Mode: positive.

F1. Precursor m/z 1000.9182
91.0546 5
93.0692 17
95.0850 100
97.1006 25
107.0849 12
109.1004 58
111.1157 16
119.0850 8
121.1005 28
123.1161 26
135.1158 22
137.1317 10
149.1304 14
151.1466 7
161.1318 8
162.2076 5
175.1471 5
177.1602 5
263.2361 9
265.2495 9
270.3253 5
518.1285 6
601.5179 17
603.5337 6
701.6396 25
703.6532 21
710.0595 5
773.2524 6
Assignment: triacylglycerol; TG 61:3; C64H118O6; [M+NH4]+. Observed at 73.1 min.
Peak formulas, by exact mass: m/z 91.0546 C7H7+ | m/z 93.0692 C7H9+ | m/z 95.0850 C7H11+ | m/z 97.1006 C7H13+ | m/z 107.0849 C8H11+ | m/z 109.1004 C8H13+ | m/z 111.1157 C8H15+ | m/z 119.0850 C9H11+ | m/z 121.1005 C9H13+ | m/z 123.1161 C9H15+ | m/z 135.1158 C10H15+ | m/z 137.1317 C10H17+ | m/z 151.1466 C11H19+ | m/z 161.1318 C12H17+ | m/z 175.1471 C13H19+ | m/z 263.2361 C18H31O+ | m/z 701.6396 C46H85O4+ | m/z 703.6532 C46H87O4+

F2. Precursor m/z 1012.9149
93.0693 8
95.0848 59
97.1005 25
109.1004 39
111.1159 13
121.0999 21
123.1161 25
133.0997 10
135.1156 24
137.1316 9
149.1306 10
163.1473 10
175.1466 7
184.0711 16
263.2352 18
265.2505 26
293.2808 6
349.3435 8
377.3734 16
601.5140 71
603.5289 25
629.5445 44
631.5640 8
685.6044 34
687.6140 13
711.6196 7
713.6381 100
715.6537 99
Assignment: Lipid: TG 62:4 (C65H118O6, [M+NH4]+). Observed at 72.8 min.
Peak formulas, by exact mass: m/z 93.0693 C7H9+ | m/z 95.0848 C7H11+ | m/z 97.1005 C7H13+ | m/z 109.1004 C8H13+ | m/z 111.1159 C8H15+ | m/z 121.0999 C9H13+ | m/z 123.1161 C9H15+ | m/z 133.0997 C10H13+ | m/z 135.1156 C10H15+ | m/z 137.1316 C10H17+ | m/z 149.1306 C11H17+ | m/z 163.1473 C12H19+ | m/z 175.1466 C13H19+ | m/z 263.2352 C18H31O+ | m/z 265.2505 C18H33O+ | m/z 293.2808 C20H37O+ | m/z 349.3435 C24H45O+ | m/z 601.5140 C39H69O4+ | m/z 603.5289 C39H71O4+ | m/z 629.5445 C41H73O4+ | m/z 631.5640 C41H75O4+ | m/z 687.6140 C44H81NO4+• | m/z 713.6381 C47H85O4+ | m/z 715.6537 C47H87O4+

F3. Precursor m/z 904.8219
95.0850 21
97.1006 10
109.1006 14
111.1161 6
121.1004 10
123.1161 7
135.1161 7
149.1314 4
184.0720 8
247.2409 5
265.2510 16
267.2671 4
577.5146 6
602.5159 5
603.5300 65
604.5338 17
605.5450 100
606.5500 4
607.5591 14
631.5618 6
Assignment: triacylglycerol; TG 54:2; C57H106O6; [M+NH4]+. Sum composition; the individual chains are not resolved. Observed at 73.2 min.
Peak formulas, by exact mass: m/z 95.0850 C7H11+ | m/z 97.1006 C7H13+ | m/z 109.1006 C8H13+ | m/z 111.1161 C8H15+ | m/z 121.1004 C9H13+ | m/z 123.1161 C9H15+ | m/z 135.1161 C10H15+ | m/z 149.1314 C11H17+ | m/z 247.2409 C18H31+ | m/z 265.2510 C18H33O+ | m/z 267.2671 C18H35O+ | m/z 577.5146 C37H69O4+ | m/z 603.5300 C39H71O4+ | m/z 605.5450 C39H73O4+ | m/z 631.5618 C41H75O4+

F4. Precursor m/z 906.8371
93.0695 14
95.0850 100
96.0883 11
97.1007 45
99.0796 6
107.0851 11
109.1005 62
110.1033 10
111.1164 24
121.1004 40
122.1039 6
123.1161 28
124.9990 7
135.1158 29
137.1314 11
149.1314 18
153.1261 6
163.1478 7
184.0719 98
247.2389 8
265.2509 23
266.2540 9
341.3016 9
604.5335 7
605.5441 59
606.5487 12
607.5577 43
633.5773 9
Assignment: Lipid: TG 54:1 (C57H108O6, [M+NH4]+). Only the total of carbons and double bonds is known. Observed at 72.9 min.
Peak formulas, by exact mass: m/z 93.0695 C7H9+ | m/z 95.0850 C7H11+ | m/z 97.1007 C7H13+ | m/z 99.0796 C6H11O+ | m/z 107.0851 C8H11+ | m/z 109.1005 C8H13+ | m/z 111.1164 C8H15+ | m/z 121.1004 C9H13+ | m/z 123.1161 C9H15+ | m/z 135.1158 C10H15+ | m/z 137.1314 C10H17+ | m/z 149.1314 C11H17+ | m/z 153.1261 C10H17O+ | m/z 163.1478 C12H19+ | m/z 265.2509 C18H33O+ | m/z 341.3016 C21H41O3+ | m/z 605.5441 C39H73O4+ | m/z 633.5773 C41H77O4+

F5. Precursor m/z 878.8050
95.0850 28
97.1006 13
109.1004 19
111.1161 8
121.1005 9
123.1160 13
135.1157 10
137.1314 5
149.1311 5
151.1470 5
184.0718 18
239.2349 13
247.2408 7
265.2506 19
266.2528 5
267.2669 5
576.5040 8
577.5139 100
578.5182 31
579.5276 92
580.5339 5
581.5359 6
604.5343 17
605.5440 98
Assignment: Lipid: TG 52:1 (C55H104O6, [M+NH4]+). Observed at 73.0 min.
Peak formulas, by exact mass: m/z 95.0850 C7H11+ | m/z 97.1006 C7H13+ | m/z 109.1004 C8H13+ | m/z 111.1161 C8H15+ | m/z 121.1005 C9H13+ | m/z 123.1160 C9H15+ | m/z 135.1157 C10H15+ | m/z 137.1314 C10H17+ | m/z 149.1311 C11H17+ | m/z 151.1470 C11H19+ | m/z 239.2349 C16H31O+ | m/z 247.2408 C18H31+ | m/z 265.2506 C18H33O+ | m/z 267.2669 C18H35O+ | m/z 577.5139 C37H69O4+ | m/z 605.5440 C39H73O4+

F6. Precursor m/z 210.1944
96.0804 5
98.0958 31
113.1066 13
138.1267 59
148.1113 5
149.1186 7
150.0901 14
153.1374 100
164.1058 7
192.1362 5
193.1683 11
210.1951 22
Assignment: Ion C12H24N3+, likely [M+H]+ of C12H23N3; structure open. Estimated probability 0.85. Observed at 73.3 min.
Peak formulas, by exact mass: m/z 96.0804 C6H10N+ | m/z 98.0958 C6H12N+ | m/z 113.1066 C6H13N2+ | m/z 138.1267 C9H16N+ | m/z 153.1374 C9H17N2+ | m/z 193.1683 C12H21N2+ | m/z 210.1951 precursor

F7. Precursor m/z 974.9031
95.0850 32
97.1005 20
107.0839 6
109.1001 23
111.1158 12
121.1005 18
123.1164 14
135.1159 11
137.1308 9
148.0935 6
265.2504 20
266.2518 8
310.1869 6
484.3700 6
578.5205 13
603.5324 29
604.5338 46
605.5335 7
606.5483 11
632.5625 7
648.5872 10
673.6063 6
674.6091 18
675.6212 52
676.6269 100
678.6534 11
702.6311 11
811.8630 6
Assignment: triacylglycerol; TG 59:2; C62H116O6; [M+NH4]+. Only the total of carbons and double bonds is known. Observed at 73.0 min.
Peak formulas, by exact mass: m/z 95.0850 C7H11+ | m/z 97.1005 C7H13+ | m/z 107.0839 C8H11+ | m/z 109.1001 C8H13+ | m/z 111.1158 C8H15+ | m/z 121.1005 C9H13+ | m/z 123.1164 C9H15+ | m/z 135.1159 C10H15+ | m/z 137.1308 C10H17+ | m/z 265.2504 C18H33O+ | m/z 603.5324 C39H71O4+ | m/z 648.5872 C41H78NO4+ | m/z 673.6063 C44H81O4+ | m/z 675.6212 C44H83O4+

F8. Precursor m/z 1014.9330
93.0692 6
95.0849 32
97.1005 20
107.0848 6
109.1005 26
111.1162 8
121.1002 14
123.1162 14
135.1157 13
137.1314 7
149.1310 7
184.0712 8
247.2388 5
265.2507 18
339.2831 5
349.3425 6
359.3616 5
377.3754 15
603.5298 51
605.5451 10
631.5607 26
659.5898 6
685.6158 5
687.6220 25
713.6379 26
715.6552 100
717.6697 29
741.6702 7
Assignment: [M+NH4]+ of TG 62:3, C65H120O6 (rule-based lipid annotation). Sum composition; the individual chains are not resolved. Observed at 73.2 min.
Peak formulas, by exact mass: m/z 93.0692 C7H9+ | m/z 95.0849 C7H11+ | m/z 97.1005 C7H13+ | m/z 107.0848 C8H11+ | m/z 109.1005 C8H13+ | m/z 111.1162 C8H15+ | m/z 121.1002 C9H13+ | m/z 123.1162 C9H15+ | m/z 135.1157 C10H15+ | m/z 137.1314 C10H17+ | m/z 149.1310 C11H17+ | m/z 265.2507 C18H33O+ | m/z 377.3754 C26H49O+ | m/z 603.5298 C39H71O4+ | m/z 605.5451 C39H73O4+ | m/z 631.5607 C41H75O4+ | m/z 687.6220 C45H83O4+ | m/z 713.6379 C47H85O4+ | m/z 715.6552 C47H87O4+ | m/z 717.6697 C47H89O4+ | m/z 741.6702 C49H89O4+

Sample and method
Organism: Mus musculus
Method: LC-MS/MS lipidomics, HSS T3 column, Velos Orbitrap, positive mode
Strain: C57BL/6J
Material: lung
Project: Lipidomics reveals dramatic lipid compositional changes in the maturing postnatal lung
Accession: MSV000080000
